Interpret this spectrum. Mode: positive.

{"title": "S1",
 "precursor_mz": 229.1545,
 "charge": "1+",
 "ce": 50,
 "msms": [[70.0650,100,"C4H8N+"]]}
Call: Ion formula C11H21N2O3+; adduct and structure open. RT 434 s.

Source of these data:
Organism: Escherichia coli
Acquired on: Thermo Orbitrap Exploris 240
Run details: time: 4 h; material: culture supernatant; strain: clinical isolate; dose: 4x MIC
Project: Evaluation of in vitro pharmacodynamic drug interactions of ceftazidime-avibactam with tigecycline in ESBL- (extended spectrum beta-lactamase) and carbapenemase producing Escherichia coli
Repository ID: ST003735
